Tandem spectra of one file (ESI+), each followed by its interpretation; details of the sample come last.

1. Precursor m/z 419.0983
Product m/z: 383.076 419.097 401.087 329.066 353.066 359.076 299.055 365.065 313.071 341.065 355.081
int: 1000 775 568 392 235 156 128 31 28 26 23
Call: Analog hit: 2'-Hydroxygenistein 8-C-glucoside | O=c1c(-c2ccc(O)cc2O)coc2c(C3OC(CO)C(O)C(O)C3O)c(O)cc(O)c12 | [M+H]+ | delta -30.0106 | -CH2O. Formula C20H18O10, [M+H]+. The link is tentative. tR 5.3 min.
Peak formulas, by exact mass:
  299.055: C16H11O6+
  329.066: C17H13O7+ (loss of C3H6O3)
  341.065: C18H13O7+ (loss of C2H6O3)
  353.066: C19H13O7+ (loss of CH6O3)
  355.081: C19H15O7+ (loss of CH2O2 + H2O)
  359.076: C18H15O8+ (loss of C2H4O2)
  383.076: C20H15O8+ (loss of 2 H2O)
  401.087: C20H17O9+ (loss of H2O)
  419.097: precursor

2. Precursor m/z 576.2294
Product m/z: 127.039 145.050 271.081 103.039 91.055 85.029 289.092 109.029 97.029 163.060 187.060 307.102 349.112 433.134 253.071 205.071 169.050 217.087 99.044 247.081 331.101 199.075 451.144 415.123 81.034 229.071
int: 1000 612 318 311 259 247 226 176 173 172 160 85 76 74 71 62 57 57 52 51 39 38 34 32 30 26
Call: Ion C25H38NO14+, likely [M+NH4]+ of C25H34O14; structure open. (p = 0.99). tR 5.1 min.
Peak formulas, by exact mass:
  85.029: C4H5O2+
  91.055: C7H7+
  97.029: C5H5O2+
  99.044: C5H7O2+
  103.039: C4H7O3+
  109.029: C6H5O2+
  127.039: C6H7O3+
  145.050: C6H9O4+
  163.060: C6H11O5+
  169.050: C8H9O4+
  187.060: C8H11O5+
  205.071: C8H13O6+
  217.087: C13H13O3+
  247.081: C10H15O7+
  253.071: C12H13O6+
  271.081: C12H15O7+
  289.092: C12H17O8+
  307.102: C12H19O9+
  349.112: C14H21O10+
  433.134: C18H25O12+

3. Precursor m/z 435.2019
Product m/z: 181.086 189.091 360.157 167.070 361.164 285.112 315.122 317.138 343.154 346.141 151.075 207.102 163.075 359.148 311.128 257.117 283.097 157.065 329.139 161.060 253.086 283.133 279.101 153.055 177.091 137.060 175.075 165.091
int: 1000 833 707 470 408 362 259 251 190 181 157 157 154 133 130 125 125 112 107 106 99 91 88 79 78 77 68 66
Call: Composition C23H31O8+; not identified further. (p = 0.99). tR 5.0 min.
Peak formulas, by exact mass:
  137.060: C8H9O2+
  151.075: C9H11O2+
  153.055: C8H9O3+
  157.065: C11H9O+
  161.060: C10H9O2+
  163.075: C10H11O2+
  165.091: C10H13O2+
  167.070: C9H11O3+
  175.075: C11H11O2+
  177.091: C11H13O2+
  181.086: C10H13O3+
  189.091: C12H13O2+
  207.102: C12H15O3+
  257.117: C16H17O3+
  283.133: C18H19O3+
  285.112: C17H17O4+
  315.122: C18H19O5+
  317.138: C18H21O5+
  329.139: C19H21O5+
  343.154: C20H23O5+ (loss of C3H8O3)
  346.141: C19H22O6+•
  359.148: C20H23O6+ (loss of C3H8O2)
  360.157: C20H24O6+•
  361.164: C20H25O6+ (loss of C3H6O2)

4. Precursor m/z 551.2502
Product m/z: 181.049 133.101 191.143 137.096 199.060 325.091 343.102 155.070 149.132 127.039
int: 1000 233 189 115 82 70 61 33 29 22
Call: Ion C28H39O11+, likely [M+H]+ of C28H38O11; structure open. (p = 0.97). tR 5.5 min.
Peak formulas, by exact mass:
  133.101: C10H13+
  137.096: C9H13O+
  181.049: C9H9O4+
  191.143: C13H19O+
  199.060: C9H11O5+
  325.091: C15H17O8+
  343.102: C15H19O9+
Structure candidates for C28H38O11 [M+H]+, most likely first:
  0.22 COc1cc(C(=O)OCC2OC(OC(C)C=CC3C(C)=CC(=O)CC3(C)C)C(O)C(O)C2O)cc(OC)c1O (in silico)
  0.78 other

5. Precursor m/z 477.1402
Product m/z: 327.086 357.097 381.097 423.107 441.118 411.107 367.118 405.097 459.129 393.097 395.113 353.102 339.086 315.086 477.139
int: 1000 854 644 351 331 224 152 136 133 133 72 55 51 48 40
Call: Ion C23H25O11+, likely [M+H]+ of C23H24O11; structure open. (p = 1.00). tR 5.0 min.
Peak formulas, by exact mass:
  315.086: C17H15O6+
  327.086: C18H15O6+
  339.086: C19H15O6+
  353.102: C20H17O6+
  357.097: C19H17O7+
  367.118: C21H19O6+
  381.097: C21H17O7+ (loss of C2H8O4)
  393.097: C22H17O7+ (loss of CH8O4)
  395.113: C22H19O7+ (loss of CH6O4)
  405.097: C23H17O7+ (loss of H8O4)
  411.107: C22H19O8+ (loss of CH6O3)
  423.107: C23H19O8+ (loss of 3 H2O)
  441.118: C23H21O9+ (loss of 2 H2O)
  459.129: C23H23O10+ (loss of H2O)
  477.139: precursor

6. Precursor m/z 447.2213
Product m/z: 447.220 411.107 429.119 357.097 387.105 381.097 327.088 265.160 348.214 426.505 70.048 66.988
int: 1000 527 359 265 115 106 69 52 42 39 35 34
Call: Unknown. tR 5.3 min.

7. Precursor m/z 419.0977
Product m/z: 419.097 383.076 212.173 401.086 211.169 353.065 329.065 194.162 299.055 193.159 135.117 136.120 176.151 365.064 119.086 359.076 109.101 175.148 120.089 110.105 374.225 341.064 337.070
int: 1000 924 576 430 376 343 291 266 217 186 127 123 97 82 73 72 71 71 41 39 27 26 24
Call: Composition C20H19O10+; not identified further. Likely class: Flavonoids. (p = 1.00). tR 4.8 min.
Peak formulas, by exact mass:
  109.101: C8H13+
  119.086: C9H11+
  299.055: C16H11O6+
  329.065: C17H13O7+ (loss of C3H6O3)
  353.065: C19H13O7+ (loss of CH6O3)
  359.076: C18H15O8+ (loss of C2H4O2)
  383.076: C20H15O8+ (loss of 2 H2O)
  401.086: C20H17O9+ (loss of H2O)
  419.097: precursor

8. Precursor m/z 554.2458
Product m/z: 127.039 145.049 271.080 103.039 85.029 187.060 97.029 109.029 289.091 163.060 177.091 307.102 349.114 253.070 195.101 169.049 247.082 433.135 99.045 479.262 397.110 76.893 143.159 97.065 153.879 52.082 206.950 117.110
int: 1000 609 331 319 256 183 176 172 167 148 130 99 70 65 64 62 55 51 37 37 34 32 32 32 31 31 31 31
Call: Ion C23H40NO14+, likely [M+NH4]+ of C23H36O14; structure open. (p = 0.98). tR 4.9 min.
Peak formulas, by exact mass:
  85.029: C4H5O2+
  97.029: C5H5O2+
  103.039: C4H7O3+
  109.029: C6H5O2+
  127.039: C6H7O3+
  145.049: C6H9O4+
  163.060: C6H11O5+
  169.049: C8H9O4+
  177.091: C11H13O2+
  187.060: C8H11O5+
  195.101: C11H15O3+
  247.082: C10H15O7+
  289.091: C12H17O8+
  349.114: C14H21O10+

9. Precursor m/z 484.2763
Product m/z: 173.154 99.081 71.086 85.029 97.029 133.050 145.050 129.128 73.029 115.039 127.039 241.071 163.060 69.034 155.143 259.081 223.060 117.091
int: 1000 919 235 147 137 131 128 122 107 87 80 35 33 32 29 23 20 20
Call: Ion C21H42NO11+, likely [M+NH4]+ of C21H38O11; structure open. Likely class: Fatty Acyls. (p = 0.98). tR 5.0 min.
Peak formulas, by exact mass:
  71.086: C5H11+
  73.029: C3H5O2+
  85.029: C4H5O2+
  97.029: C5H5O2+
  99.081: C6H11O+
  115.039: C5H7O3+
  127.039: C6H7O3+
  129.128: C8H17O+
  133.050: C5H9O4+
  145.050: C6H9O4+
  173.154: C10H21O2+

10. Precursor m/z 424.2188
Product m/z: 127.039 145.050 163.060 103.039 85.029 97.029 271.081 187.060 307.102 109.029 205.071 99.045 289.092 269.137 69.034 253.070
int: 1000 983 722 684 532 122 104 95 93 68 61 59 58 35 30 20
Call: Ion C18H34NO10+, likely [M+NH4]+ of C18H30O10; structure open. Likely class: Saccharolipids. (p = 0.99). tR 5.0 min.
Peak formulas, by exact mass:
  85.029: C4H5O2+
  97.029: C5H5O2+
  99.045: C5H7O2+
  103.039: C4H7O3+
  109.029: C6H5O2+
  127.039: C6H7O3+
  145.050: C6H9O4+
  163.060: C6H11O5+
  187.060: C8H11O5+
  205.071: C8H13O6+
  307.102: C12H19O9+
Structure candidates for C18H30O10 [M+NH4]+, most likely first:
  0.16 CCC=CCCOC1OC(COC(=O)CC(C)(O)CC(=O)O)C(O)C(O)C1O (in silico)
  0.84 other

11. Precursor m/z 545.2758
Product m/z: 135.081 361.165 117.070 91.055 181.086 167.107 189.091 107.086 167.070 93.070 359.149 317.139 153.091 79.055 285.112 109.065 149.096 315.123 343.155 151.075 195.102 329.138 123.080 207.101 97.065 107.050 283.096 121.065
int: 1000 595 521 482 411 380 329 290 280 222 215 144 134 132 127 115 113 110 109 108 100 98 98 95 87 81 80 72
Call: Composition C30H41O9+; not identified further. (p = 0.91). tR 5.1 min.
Peak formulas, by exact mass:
  79.055: C6H7+
  91.055: C7H7+
  93.070: C7H9+
  97.065: C6H9O+
  107.050: C7H7O+
  107.086: C8H11+
  109.065: C7H9O+
  117.070: C9H9+
  121.065: C8H9O+
  123.080: C8H11O+
  135.081: C9H11O+
  149.096: C10H13O+
  151.075: C9H11O2+
  153.091: C9H13O2+
  167.070: C9H11O3+
  167.107: C10H15O2+
  181.086: C10H13O3+
  189.091: C12H13O2+
  195.102: C11H15O3+
  207.101: C12H15O3+
  283.096: C17H15O4+
  285.112: C17H17O4+
  315.123: C18H19O5+
  317.139: C18H21O5+
  329.138: C19H21O5+
  343.155: C20H23O5+
  359.149: C20H23O6+
  361.165: C20H25O6+

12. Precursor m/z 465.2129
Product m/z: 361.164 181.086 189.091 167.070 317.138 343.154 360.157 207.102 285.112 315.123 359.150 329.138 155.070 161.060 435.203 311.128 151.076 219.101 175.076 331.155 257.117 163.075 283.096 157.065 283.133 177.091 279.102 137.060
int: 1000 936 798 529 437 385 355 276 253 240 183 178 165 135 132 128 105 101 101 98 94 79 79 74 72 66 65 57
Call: Ion C24H33O9+, likely [M+H]+ of C24H32O9; structure open. (p = 0.92). tR 5.0 min.
Peak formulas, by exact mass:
  137.060: C8H9O2+
  151.076: C9H11O2+
  155.070: C8H11O3+
  157.065: C11H9O+
  161.060: C10H9O2+
  163.075: C10H11O2+
  167.070: C9H11O3+
  175.076: C11H11O2+
  177.091: C11H13O2+
  181.086: C10H13O3+
  189.091: C12H13O2+
  207.102: C12H15O3+
  257.117: C16H17O3+
  283.133: C18H19O3+
  285.112: C17H17O4+
  315.123: C18H19O5+
  317.138: C18H21O5+
  329.138: C19H21O5+
  331.155: C19H23O5+
  343.154: C20H23O5+
  359.150: C20H23O6+
  360.157: C20H24O6+•
  361.164: C20H25O6+
  435.203: C23H31O8+ (loss of CH2O)

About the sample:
Source: Begonia
Mass spectrometer: Orbitrap Fusion
Material: leaf
Setting: botanical garden, adult live plants
Dataset: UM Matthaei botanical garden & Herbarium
Tags: Plant peptides
MassIVE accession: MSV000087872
